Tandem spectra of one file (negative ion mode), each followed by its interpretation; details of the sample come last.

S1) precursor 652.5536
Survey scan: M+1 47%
[606.547:100] [C38H72NO4- (CH2O2 lost)]
[576.536:28] [C37H70NO3- (C2H4O3 lost)]
[354.338:18] [C22H44NO2-]
[382.369:11] [C24H48NO2-]
[380.354:8] [C24H46NO2-]
[233.191:8] [C16H25O-]
[309.316:6] [C21H41O-]
[355.322:6] [C22H43O3-]
[238.217:5] [C15H28NO-]
[205.160:4] [C14H21O-]
[383.353:4]
[251.202:4]
[408.385:4]
[337.347:3]
[210.186:3]
[368.353:3]
[396.348:3]
[588.536:2]
[424.380:2]
What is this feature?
Ion formula C39H74NO6-; adduct and structure open. (p = 1.00). Retention time: 12.3 min. Collision energy 30.

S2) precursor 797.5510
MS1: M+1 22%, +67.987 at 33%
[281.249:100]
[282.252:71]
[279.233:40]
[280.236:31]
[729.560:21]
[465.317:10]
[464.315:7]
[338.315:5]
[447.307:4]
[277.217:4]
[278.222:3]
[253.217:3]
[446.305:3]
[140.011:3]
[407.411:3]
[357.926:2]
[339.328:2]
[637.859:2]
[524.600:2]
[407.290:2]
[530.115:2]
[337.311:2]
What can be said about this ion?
No confident match or formula. Retention time: 12.4 min. Collision energy 30.

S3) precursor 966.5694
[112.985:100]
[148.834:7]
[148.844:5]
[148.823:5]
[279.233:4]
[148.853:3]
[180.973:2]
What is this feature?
Unassigned. Retention time: 12.2 min. Collision energy 30.

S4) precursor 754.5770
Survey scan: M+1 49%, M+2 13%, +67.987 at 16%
[277.217:100] [C18H29O2-]
[281.249:20] [C18H33O2-]
[494.361:10] [C25H53NO6P-]
[279.233:10] [C18H31O2-]
[754.575:5] [C43H81NO7P- (precursor)]
[476.350:5] [C25H51NO5P-]
[278.220:3]
What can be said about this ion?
Ion formula C43H81NO7P-; adduct and structure open. Likely class: Glycerophospholipids. (p = 0.98). Retention time: 12.4 min. Collision energy 30.

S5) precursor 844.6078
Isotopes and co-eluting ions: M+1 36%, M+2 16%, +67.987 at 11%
[279.233:100] [C18H31O2-]
[297.280:41] [C19H37O2-]
[112.985:34]
[281.248:17] [C18H33O2-]
[784.588:11] [C44H83NO8P- (C2H4O2 lost)]
[716.579:8]
[295.264:5] [C19H35O2-]
[522.356:4]
[168.043:3]
[113.988:3]
[618.573:2]
[89.024:2]
What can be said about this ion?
Head-group and chain ions give phosphatidylcholine: PC 18:2_19:0, C45H86NO8P, [M+HCOO]-. Double-bond positions are not determined. Retention time: 12.3 min. Collision energy 30.

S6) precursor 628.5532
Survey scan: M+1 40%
[582.546:100] [C36H72NO4- (CH2O2 lost)]
[244.228:6] [C14H30NO2-]
[380.353:4]
[564.534:3]
[309.317:3]
What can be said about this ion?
Ion formula C37H74NO6-; adduct and structure open. Likely class: Sphingolipids. (p = 1.00). Retention time: 12.3 min. Collision energy 30.

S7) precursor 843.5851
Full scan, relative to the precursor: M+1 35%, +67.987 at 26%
[112.985:100] [C2H2NaO4-]
[715.576:21]
[119.034:5] [C4H7O4-]
[617.568:4]
[797.631:4]
[783.602:4]
[89.024:3]
[279.233:3]
[278.212:3]
[101.024:3]
[168.042:3]
[584.946:3]
[281.250:3]
[321.976:3]
[279.214:3]
[173.854:3]
[474.787:2]
[152.902:2]
Which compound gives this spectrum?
Ion formula C43H85N2NaO10P-; adduct and structure open. Another ion of the same compound would help confirm this. (p = 0.90). Retention time: 12.4 min. Collision energy 30.

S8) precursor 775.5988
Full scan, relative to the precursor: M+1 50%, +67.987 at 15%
[715.576:100] [C40H80N2O6P- (C2H4O2 lost)]
[168.043:18] [C4H11NO4P-]
[78.959:3]
Which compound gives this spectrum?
Lipid SM 36:1;O2 (C41H83N2O6P, [M+HCOO]-); chains and positions are not fixed. (p = 0.96). Retention time: 12.4 min. Collision energy 30.

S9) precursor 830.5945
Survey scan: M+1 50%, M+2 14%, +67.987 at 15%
[279.233:100] [C18H31O2-]
[283.264:35] [C18H35O2-]
[281.248:21] [C18H33O2-]
[770.571:10] [C43H81NO8P- (C2H4O2 lost)]
[508.341:5] [C25H51NO7P-]
[168.043:3]
What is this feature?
[M+HCOO]- of PC 36:2, C44H84NO8P (rule-based lipid annotation). Retention time: 12.3 min. Collision energy 30.

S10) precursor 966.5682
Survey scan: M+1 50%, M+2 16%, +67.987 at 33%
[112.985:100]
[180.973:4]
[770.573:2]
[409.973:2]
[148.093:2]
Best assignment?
Not annotated. Retention time: 12.3 min. Collision energy 30.

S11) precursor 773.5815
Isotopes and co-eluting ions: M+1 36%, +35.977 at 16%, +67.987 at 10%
[713.560:100] [C40H78N2O6P- (C2H4O2 lost)]
[301.166:30]
[168.043:25] [C4H11NO4P-]
[280.236:9]
[279.233:4] [C18H31O2-]
[281.239:3]
[312.299:3]
[78.959:3]
What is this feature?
Level 3: SM 36:2;O2 | C41H81N2O6P | [M+HCOO]-. Retention time: 12.3 min. Collision energy 30.

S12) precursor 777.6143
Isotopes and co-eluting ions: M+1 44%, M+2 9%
[717.589:100] [C40H82N2O6P- (C2H4O2 lost)]
[168.043:18] [C4H11NO4P-]
[78.959:4]
[716.581:3]
What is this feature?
Level 3: SM 36:0;O2 | C41H85N2O6P | [M+HCOO]-. Retention time: 12.4 min. Collision energy 30.

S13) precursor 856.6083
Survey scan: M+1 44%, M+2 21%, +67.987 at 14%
[279.233:100] [C18H31O2-]
[277.217:50] [C18H29O2-]
[309.280:38] [C20H37O2-]
[311.296:19] [C20H39O2-]
[796.586:13] [C45H83NO8P- (C2H4O2 lost)]
[281.248:12] [C18H33O2-]
[305.248:6] [C20H33O2-]
[283.264:6] [C18H35O2-]
[534.356:5] [C27H53NO7P-]
[307.264:5] [C20H35O2-]
[536.371:4]
[168.042:3]
[224.070:2]
Identity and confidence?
phosphatidylcholine; PC 38:3; C46H86NO8P; [M+HCOO]-. Only the total of carbons and double bonds is known. Retention time: 12.4 min. Collision energy 30.

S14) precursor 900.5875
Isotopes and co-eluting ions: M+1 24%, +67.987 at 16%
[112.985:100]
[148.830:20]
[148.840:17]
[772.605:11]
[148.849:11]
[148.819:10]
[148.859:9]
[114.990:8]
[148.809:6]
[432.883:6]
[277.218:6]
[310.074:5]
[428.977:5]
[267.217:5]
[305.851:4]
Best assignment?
Unassigned. Retention time: 12.4 min. Collision energy 30.

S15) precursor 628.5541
[582.546:100] [C36H72NO4- (CH2O2 lost)]
[244.228:6] [C14H30NO2-]
[380.353:4]
[564.535:4]
[309.316:3]
Annotation?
Ion formula C37H74NO6-; adduct and structure open. Likely class: Sphingolipids. (p = 1.00). Retention time: 12.2 min. Collision energy 30.

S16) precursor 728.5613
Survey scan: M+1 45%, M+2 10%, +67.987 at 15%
[281.248:100] [C18H33O2-]
[279.233:33] [C18H31O2-]
[464.314:9] [C23H47NO6P-]
[728.560:4] [C41H79NO7P- (precursor)]
[446.304:4]
[253.217:3]
[466.330:3]
[280.236:3]
What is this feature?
Ion formula C41H79NO7P-; adduct and structure open. Likely class: Glycerophospholipids. (p = 1.00). Retention time: 12.4 min. Collision energy 30.

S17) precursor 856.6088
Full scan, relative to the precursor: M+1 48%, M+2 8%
[279.233:100] [C18H31O2-]
[309.280:41] [C20H37O2-]
[281.248:10] [C18H33O2-]
[796.586:9] [C45H83NO8P- (C2H4O2 lost)]
[307.264:5] [C20H35O2-]
[283.264:4] [C18H35O2-]
[534.355:4] [C27H53NO7P-]
[305.249:4]
[224.069:2]
Annotation?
phosphatidylcholine; PC 18:2_20:1; C46H86NO8P; [M+HCOO]-. Chain lengths come from the fragments; sn-positions and double-bond positions are open. Retention time: 12.3 min. Collision energy 30.

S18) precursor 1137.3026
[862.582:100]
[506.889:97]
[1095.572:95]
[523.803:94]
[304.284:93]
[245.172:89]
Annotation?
Unknown. Retention time: 12.2 min. Collision energy 30.

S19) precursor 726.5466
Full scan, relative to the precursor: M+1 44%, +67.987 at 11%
[279.233:100] [C18H31O2-]
[464.314:9] [C23H47NO6P-]
[277.217:4]
[446.304:4]
[726.544:3] [C41H77NO7P- (precursor)]
Which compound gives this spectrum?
C41H77NO7P-; most likely C41H78NO7P as [M-H]-. No structure assigned. Likely class: Glycerophospholipids. (p = 1.00). Retention time: 12.3 min. Collision energy 30.

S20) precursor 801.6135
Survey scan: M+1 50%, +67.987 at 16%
[741.591:100] [C42H82N2O6P- (C2H4O2 lost)]
[168.043:21] [C4H11NO4P-]
[78.959:5] [O3P-]
Annotation?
C44H86N2O8P-; most likely C43H85N2O6P as [M+HCOO]-. No structure assigned. Likely class: Sphingolipids. (p = 0.99). Retention time: 12.3 min. Collision energy 30.

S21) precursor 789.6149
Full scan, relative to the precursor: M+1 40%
[729.591:100] [C41H82N2O6P- (C2H4O2 lost)]
[168.043:17] [C4H11NO4P-]
[78.959:4] [O3P-]
[81.065:3]
Identity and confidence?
Lipid: SM 37:1;O2 (C42H85N2O6P, [M+HCOO]-). Retention time: 12.3 min. Collision energy 30.

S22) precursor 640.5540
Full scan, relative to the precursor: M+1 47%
[594.546:100] [C37H72NO4- (CH2O2 lost)]
[546.525:8] [C36H68NO2- (C2H6O4 lost)]
[576.536:4]
[380.353:3]
[394.371:3]
[309.316:2]
[226.217:2]
[212.201:2]
[355.321:2]
[396.348:2]
Which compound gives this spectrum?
Ion formula C38H74NO6-; adduct and structure open. (p = 0.98). Retention time: 12.3 min. Collision energy 30.

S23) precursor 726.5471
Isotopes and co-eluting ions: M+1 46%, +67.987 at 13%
[279.233:100] [C18H31O2-]
[464.314:9] [C23H47NO6P-]
[446.304:4] [C23H45NO5P-]
[277.217:3]
[726.544:3] [C41H77NO7P- (precursor)]
Identity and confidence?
C41H77NO7P-; most likely C41H78NO7P as [M-H]-. No structure assigned. Likely class: Glycerophospholipids. (p = 1.00). Retention time: 12.4 min. Collision energy 30.

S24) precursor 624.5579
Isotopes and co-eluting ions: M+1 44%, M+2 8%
[578.552:100] [C37H72NO3- (CH2O2 lost)]
[364.358:24] [C24H46NO-]
[548.541:15] [C36H70NO2- (C2H4O3 lost)]
[546.526:9] [C36H68NO2- (C2H6O3 lost)]
[221.191:8] [C15H25O-]
[338.343:8] [C22H44NO-]
[350.342:6] [C23H44NO-]
[195.175:6] [C13H23O-]
[380.354:6] [C24H46NO2-]
[321.315:4] [C22H41O-]
[339.326:4] [C22H43O2-]
[530.528:4]
[378.373:4]
[161.093:3]
[149.877:3]
[462.798:3]
[161.877:3]
[196.918:3]
[137.826:3]
What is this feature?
Ion formula C38H74NO5-; adduct and structure open. Likely class: Sphingolipids. (p = 1.00). Retention time: 12.4 min. Collision energy 30.

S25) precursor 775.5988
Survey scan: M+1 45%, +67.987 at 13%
[715.576:100] [C40H80N2O6P- (C2H4O2 lost)]
[168.043:18] [C4H11NO4P-]
[78.959:3]
Which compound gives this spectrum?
Lipid SM 36:1;O2 (C41H83N2O6P, [M+HCOO]-); chains and positions are not fixed. (p = 0.96). Retention time: 12.3 min. Collision energy 30.

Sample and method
Source: Helicoverpa armigera
Acquired on: Thermo Fusion Tribrid Orbitrap
Preparation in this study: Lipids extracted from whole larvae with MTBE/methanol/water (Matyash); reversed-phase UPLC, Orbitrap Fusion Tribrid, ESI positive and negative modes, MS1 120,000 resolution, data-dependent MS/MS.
This injection: treatment: artificial diet (control); time: early response (0.5-6 h); method: negative mode; medium: artificial diet; material: whole larvae
Title: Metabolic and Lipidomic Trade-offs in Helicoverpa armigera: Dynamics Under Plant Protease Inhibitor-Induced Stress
